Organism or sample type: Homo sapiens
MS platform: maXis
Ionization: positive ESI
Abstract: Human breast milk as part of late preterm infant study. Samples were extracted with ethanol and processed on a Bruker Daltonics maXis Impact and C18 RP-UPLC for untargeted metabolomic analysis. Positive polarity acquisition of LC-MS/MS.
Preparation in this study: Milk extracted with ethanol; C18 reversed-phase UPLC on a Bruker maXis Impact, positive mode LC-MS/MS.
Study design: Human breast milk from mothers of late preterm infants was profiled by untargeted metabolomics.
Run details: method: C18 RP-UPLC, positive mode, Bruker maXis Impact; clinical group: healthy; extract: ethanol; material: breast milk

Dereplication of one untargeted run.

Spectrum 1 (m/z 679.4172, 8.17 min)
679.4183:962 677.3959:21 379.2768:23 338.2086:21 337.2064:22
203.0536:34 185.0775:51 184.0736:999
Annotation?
No confident match or formula.

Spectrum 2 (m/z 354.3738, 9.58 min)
354.3738:999[C23H48NO+ precursor] 285.2933:66 284.2952:439[C18H38NO+ loss of C5H10] 158.1563:27 116.1064:23[C6H14NO+]
102.0903:32
Annotation?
amylamine-C18:0, CCCCCCCCCCCCCCCCCC(=O)NCCCCC or a close isomer (C23H47NO, [M+H]+). Class: Fatty Acyls. Estimated probability 1.00.

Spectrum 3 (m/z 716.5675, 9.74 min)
698.5554:103[C40H76NO8+ loss of H2O] 537.5062:92 536.5067:205 520.5046:89 519.4971:125
518.4949:386[C34H64NO2+ loss of C6H14O7] 507.4949:75 506.4941:92[C33H64NO2+] 282.2797:164[C18H36NO+] 272.2597:47
265.2715:202 264.2685:999[C18H34N+] 253.2723:59 252.2685:224[C17H34N+]
Which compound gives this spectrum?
Likely formula C40H77NO9 ([M+H]+, ion C40H78NO9+). Class: Sphingolipids. Estimated probability 1.00.

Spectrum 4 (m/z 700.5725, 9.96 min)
683.5646:47 682.5599:71[C40H76NO7+ loss of H2O] 521.5095:64[C38H65+ loss of C2H13NO8] 520.5129:151 503.5084:36
502.5064:49 337.2704:32 282.2798:113[C18H36NO+] 265.2728:181 264.2689:999[C18H34N+]
256.2625:27 252.2712:63 236.2399:27 184.0730:228
Identity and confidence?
Fragments are those of a hexosylceramide. Mass fits HexCer 18:1;O2/16:0, C40H77NO8, as [M+H]+. Double-bond positions are not determined.

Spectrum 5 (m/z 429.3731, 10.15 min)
429.3735:154[C29H49O2+ precursor] 233.1534:54[C15H21O2+ loss of C14H28] 219.1385:97[C14H19O2+] 205.1228:184[C13H17O2+] 201.1281:39
191.1069:183[C12H15O2+] 177.0908:213[C11H13O2+] 175.1112:55[C12H15O+] 166.0949:106 165.0911:999[C10H13O2+]
163.1120:153[C11H15O+] 149.0969:159[C10H13O+] 137.0960:52[C9H13O+] 135.0801:54[C9H11O+]
What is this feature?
Likely formula C29H48O2 ([M+H]+, ion C29H49O2+). Class: Prenol lipids. Estimated probability 0.73.
Chance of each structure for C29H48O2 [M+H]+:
C=C(C)CCCC(C)CCCC(C)CCCC1(C)CCc2c(C)c(O)c(C)c(C)c2O1, p=30%
C=C(C)C(CCC(C)CCCC(C)C)CCC1(C)CCc2c(C)c(O)c(C)c(C)c2O1, p=3%
none of these, p=67%

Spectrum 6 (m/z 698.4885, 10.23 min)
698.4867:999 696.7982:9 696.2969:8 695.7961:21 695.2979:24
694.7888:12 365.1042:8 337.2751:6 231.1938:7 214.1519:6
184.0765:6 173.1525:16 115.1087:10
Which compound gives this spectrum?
No confident match or formula.

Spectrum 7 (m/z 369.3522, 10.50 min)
369.3530:578[C27H45+ precursor] 215.1787:189[C16H23+ loss of C11H22] 175.1488:292[C13H19+ loss of C14H26] 161.1322:673[C12H17+] 149.1315:262[C11H17+]
147.1169:999[C11H15+] 135.1165:444[C10H15+] 133.1010:244[C10H13+] 121.1010:180[C9H13+] 119.0853:358[C9H11+]
109.1014:277[C8H13+] 107.0847:200[C8H11+] 105.0705:197[C8H9+] 95.0853:172[C7H11+]
What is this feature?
Composition C27H45+; not identified further. Estimated probability 1.00.
